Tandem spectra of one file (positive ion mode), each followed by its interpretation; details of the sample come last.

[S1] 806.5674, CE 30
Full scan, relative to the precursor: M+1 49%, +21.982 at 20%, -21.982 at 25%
strong (>30%): 184.0732 [C5H15NO4P+]
medium (5-30%): 86.0969 [C5H12N+]
weak (<5%): 124.9998
Interpretation: Lipid: PC 38:6 (C46H80NO8P, [M+H]+). Only the total of carbons and double bonds is known. Elutes at 5.7 min.

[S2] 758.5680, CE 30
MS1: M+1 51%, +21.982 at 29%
strong (>30%): 184.0733 [C5H15NO4P+]
weak (<5%): 86.0969 [C5H12N+]
Interpretation: [M+H]+ of PC 34:2, C42H80NO8P. Elutes at 5.7 min.

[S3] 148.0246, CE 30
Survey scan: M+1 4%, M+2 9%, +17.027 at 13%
strong (>30%): 148.0248 [precursor]
medium (5-30%): 88.0220 [C3H6NS+ (C2H4S lost)]
weak (<5%): 120.0656 60.0450 119.9935 102.0552
Interpretation: Composition C5H10NS2+; not identified further. Elutes at 5.7 min.

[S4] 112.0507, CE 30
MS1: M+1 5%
strong (>30%): 112.0508 [precursor]
medium (5-30%): 95.0244 [C4H3N2O+ (NH3 lost)] 69.0454 [C3H5N2+ (HNCO lost)]
weak (<5%): 94.0404 [C4H4N3+ (H2O lost)]
Interpretation: Composition C4H6N3O+; not identified further. Class: Diazines. Possibly formed in the source. Elutes at 5.8 min.

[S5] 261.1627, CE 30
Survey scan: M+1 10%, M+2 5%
strong (>30%): 116.0708 [C5H10NO2+] 156.1018 [C8H14NO2+]
medium (5-30%): 261.1628 [precursor] 132.0477 [C5H10NOS+] 112.1123 [C7H14N+]
weak (<5%): 201.1595 172.0788
Interpretation: Best formula C12H24N2O2S as [M+H]+; not identified further. Elutes at 6.0 min.

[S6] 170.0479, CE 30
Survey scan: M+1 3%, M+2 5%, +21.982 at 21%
strong (>30%): 90.0918 [C4H12NO+ (SO3 lost)] 170.0480 [precursor]
medium (5-30%): 72.0814 [C4H10N+ (H2O4S lost)]
weak (<5%): 110.0715
Interpretation: C4H12NO4S+; most likely C4H11NO4S as [M+H]+. No structure assigned. Elutes at 6.0 min.
Candidates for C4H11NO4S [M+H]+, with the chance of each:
[2-(dimethylamino)ethoxy]sulfonic acid, CN(C)CCOS(=O)(=O)O, p=0.07
2-(ethylamino)ethyl hydrogen sulfate, CCNCCOS(=O)(=O)O, p=0.05
not listed, p=0.88

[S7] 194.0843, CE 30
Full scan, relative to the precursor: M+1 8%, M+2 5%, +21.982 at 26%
strong (>30%): 194.0845 [precursor]
medium (5-30%): 72.0814 [C4H10N+]
weak (<5%): 98.0968 [C6H12N+ (CH4O3S lost)] 112.1123 [C7H14N+ (H2O3S lost)]
Interpretation: Composition C7H16NO3S+; not identified further. Elutes at 6.1 min.

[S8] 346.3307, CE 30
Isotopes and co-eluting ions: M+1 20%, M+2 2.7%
strong (>30%): 346.3311 [precursor]
medium (5-30%): 150.1124 [C6H16NO3+] 132.1018 [C6H14NO2+]
weak (<5%): 284.2943 [C18H38NO+ (C2H6O2 lost)] 302.3048 [C18H40NO2+ (C2H4O lost)] 217.1255 88.0761 [C4H10NO+] 156.1017 114.0916 [C6H12NO+] 157.1050
Interpretation: Composition C20H44NO3+; not identified further. Class: Organonitrogen compounds. Elutes at 6.2 min.

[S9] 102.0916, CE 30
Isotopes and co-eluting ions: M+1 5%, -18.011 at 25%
strong (>30%): 102.0917 [precursor] 84.0813 [C5H10N+ (H2O lost)]
medium (5-30%): 58.0658 [C3H8N+ (C2H4O lost)] 59.0736
weak (<5%): 60.0814 56.0502
Interpretation: Composition C5H12NO+; not identified further. Elutes at 6.4 min.

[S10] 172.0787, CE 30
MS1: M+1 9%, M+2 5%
strong (>30%): 172.0789 [precursor]
weak (<5%): 112.0759 [C6H10NO+ (C2H4S lost)] 90.0918 [C4H12NO+ (C4H2S lost)] 69.0704 [C5H9+]
Interpretation: Composition C8H14NOS+; not identified further. Elutes at 6.4 min.

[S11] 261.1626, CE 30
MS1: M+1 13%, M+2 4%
strong (>30%): 132.0478 [C5H10NOS+] 172.0789 [C8H14NOS+ (C4H11NO lost)]
medium (5-30%): 116.0708 [C5H10NO2+] 72.0449 [C3H6NO+] 156.1017 [C8H14NO2+]
Interpretation: Ion C12H25N2O2S+; neutral C12H24N2O2S, RDBE 2; structure open. Elutes at 6.5 min.

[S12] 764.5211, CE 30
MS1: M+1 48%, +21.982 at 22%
strong (>30%): 623.5024 95.0859 [C7H11+] 81.0704 [C6H9+] 91.0547 [C7H7+] 57.0706 [C4H9+] 71.0861 [C5H11+] 109.1014 [C8H13+] 67.0548 [C5H7+] 93.0703 [C7H9+] 131.0855 [C10H11+] 85.1017 [C6H13+] 79.0547 [C6H7+] 119.0856 [C9H11+] 105.0702 [C8H9+] 83.0860 [C6H11+] 313.2732 [C19H37O3+] 117.0700 [C9H9+] 145.1011 [C11H13+]
medium (5-30%): 107.0858 [C8H11+] 133.1011 [C10H13+] 239.2366 [C16H31O+] 97.1016 [C7H13+] 69.0705 [C5H9+] 123.1169 [C9H15+] 159.1167 [C12H15+] 121.1013 [C9H13+] 129.0699 [C10H9+] 143.0854 [C11H11+]
Interpretation: PE 38:6, C43H74NO8P, [M+H]+; phosphatidylethanolamine by its class-specific fragments. Sum composition; the individual chains are not resolved. Elutes at 6.6 min.

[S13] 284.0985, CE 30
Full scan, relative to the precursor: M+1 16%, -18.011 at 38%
strong (>30%): 136.0617 [C5H6N5+]
weak (<5%): 266.0879 284.0985 [precursor]
Interpretation: C10H14N5O5+; most likely C10H13N5O5 as [M+H]+. No structure assigned. Class: Purine nucleosides. Elutes at 6.6 min.

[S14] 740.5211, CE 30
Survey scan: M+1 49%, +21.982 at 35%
strong (>30%): 313.2733 [C19H37O3+] 95.0859 [C7H11+]
medium (5-30%): 57.0705 81.0704 599.5024 [C39H67O4+] 71.0861 119.0856 [C9H11+] 109.1014 [C8H13+] 85.1017 91.0547 [C7H7+] 67.0548 83.0860 133.1011 [C10H13+] 203.1793 [C15H23+] 105.0702 [C8H9+] 93.0703 [C7H9+] 123.1169 [C9H15+] 79.0548 69.0705 239.2366 [C16H31O+] 121.1013 [C9H13+] 330.2785 [C22H36NO+] 97.1015 [C7H13+] 107.0858 [C8H11+] 147.1166 [C11H15+] 367.2838 [C22H39O4+] 131.0855 [C10H11+] 117.0700 [C9H9+]
Interpretation: Tentative: PE 36:4 (C41H74NO8P, [M+H]+). Elutes at 6.6 min.

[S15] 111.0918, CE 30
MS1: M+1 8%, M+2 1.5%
strong (>30%): 111.0920 [precursor]
medium (5-30%): 70.0658 [C4H8N+ (C2H3N lost)]
weak (<5%): 83.0609 [C4H7N2+ (C2H4 lost)] 82.0530 91.0063 96.0686 100.0115
Interpretation: Composition C6H11N2+; not identified further. Elutes at 6.7 min.

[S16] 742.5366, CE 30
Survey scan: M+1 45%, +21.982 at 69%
strong (>30%): 601.5178 95.0859 [C7H11+] 81.0704 [C6H9+] 109.1014 [C8H13+] 67.0548 [C5H7+]
medium (5-30%): 121.1012 [C9H13+] 83.0860 [C6H11+] 69.0705 [C5H9+] 135.1167 [C10H15+] 123.1168 [C9H15+] 97.1015 [C7H13+] 93.0702 [C7H9+] 265.2522 [C18H33O+] 107.0858 [C8H11+] 149.1323 [C11H17+] 306.2785 [C20H36NO+] 57.0705 [C4H9+] 263.2365 [C18H31O+] 111.1170 [C8H15+] 163.1478 [C12H19+] 137.1323 [C10H17+] 71.0861 [C5H11+] 133.1010 [C10H13+] 79.0548 [C6H7+] 55.0549 [C4H7+] 339.2887 [C21H39O3+] 161.1323 [C12H17+] 337.2728
Interpretation: phosphatidylethanolamine; PE 36:3; C41H76NO8P; [M+H]+. Elutes at 6.8 min.

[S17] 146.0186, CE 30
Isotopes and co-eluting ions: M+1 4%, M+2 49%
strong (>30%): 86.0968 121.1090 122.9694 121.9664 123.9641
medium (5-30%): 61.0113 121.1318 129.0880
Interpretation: Unknown. Elutes at 6.8 min.

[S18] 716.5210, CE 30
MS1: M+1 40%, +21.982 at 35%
strong (>30%): 575.5028 [C37H67O4+] 95.0860 [C7H11+] 81.0704 [C6H9+] 109.1014 [C8H13+]
medium (5-30%): 57.0706 [C4H9+] 71.0861 [C5H11+] 67.0549 [C5H7+] 123.1169 [C9H15+] 83.0860 [C6H11+] 85.1017 [C6H13+] 239.2366 [C16H31O+] 69.0705 [C5H9+] 97.1016 [C7H13+] 263.2366 [C18H31O+] 137.1324 [C10H17+] 306.2788 [C20H36NO+] 93.0703 [C7H9+] 121.1013 [C9H13+] 135.1168 [C10H15+] 313.2731 [C19H37O3+] 107.0858 [C8H11+] 133.1011 [C10H13+] 337.2733 [C21H37O3+] 111.1171 [C8H15+] 149.1323 [C11H17+] 161.1323 [C12H17+] 55.0549 [C4H7+] 175.1479 [C13H19+]
Interpretation: Lipid: PE 34:2 (C39H74NO8P, [M+H]+). Elutes at 6.8 min.

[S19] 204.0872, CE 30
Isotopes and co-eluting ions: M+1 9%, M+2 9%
strong (>30%): 204.0874 [precursor]
weak (<5%): 144.0840 [C7H14NS+ (C2H4S lost)] 138.1277 [C9H16N+ (H2S2 lost)] 75.0269 [C3H7S+]
Interpretation: Composition C9H18NS2+; not identified further. Elutes at 7.0 min.
Candidates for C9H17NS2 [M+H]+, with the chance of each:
CC1SC(C)N2CCCCC2S1, p=0.14
not listed, p=0.86

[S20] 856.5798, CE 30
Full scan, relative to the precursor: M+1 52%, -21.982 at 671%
strong (>30%): 146.9816 [C2H5NaO4P+] 184.0731 673.5150 [C36H75NaO7P+] 86.0969 [C5H12N+]
medium (5-30%): 651.5334 185.0766 188.0081 [C4H8NNaO4P+] 513.2372 [C27H39NaO6P+] 95.0859 [C7H11+]
weak (<5%): 71.0735 81.0704 [C6H9+] 91.0546 [C7H7+] 71.0861 93.0703 67.0548 469.2681 124.9998 131.0854 109.1014 119.0856 85.1017 105.0701 79.0547 97.1016 186.0772 117.0701 83.0860 145.1010
Interpretation: Composition C48H84NNaO8P+; not identified further. Class: Glycerophospholipids. Elutes at 7.0 min.

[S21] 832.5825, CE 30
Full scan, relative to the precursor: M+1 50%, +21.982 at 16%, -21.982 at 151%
strong (>30%): 184.0732
medium (5-30%): 86.0969 [C5H12N+]
weak (<5%): 146.9816 [C2H5NaO4P+] 649.5150 124.9998
Interpretation: Composition C46H84NNaO8P+; not identified further. Class: Glycerophospholipids. Another ion of the same compound would help confirm this. Elutes at 7.0 min.

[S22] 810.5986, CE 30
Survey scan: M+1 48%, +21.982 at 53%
strong (>30%): 184.0733 [C5H15NO4P+]
medium (5-30%): 86.0969 [C5H12N+]
weak (<5%): 124.9999
Interpretation: Level 3: PC 38:4 | C46H84NO8P | [M+H]+. Elutes at 7.0 min.

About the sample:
Organism or sample type: Mus musculus
Instrument: Thermo Q Exactive HF-X Orbitrap
Extract: acetonitrile/methanol/water 4/4/2
Material: Liver
Genotype: wild type
Treatment: fed (control)
Method: HILIC positive mode
Data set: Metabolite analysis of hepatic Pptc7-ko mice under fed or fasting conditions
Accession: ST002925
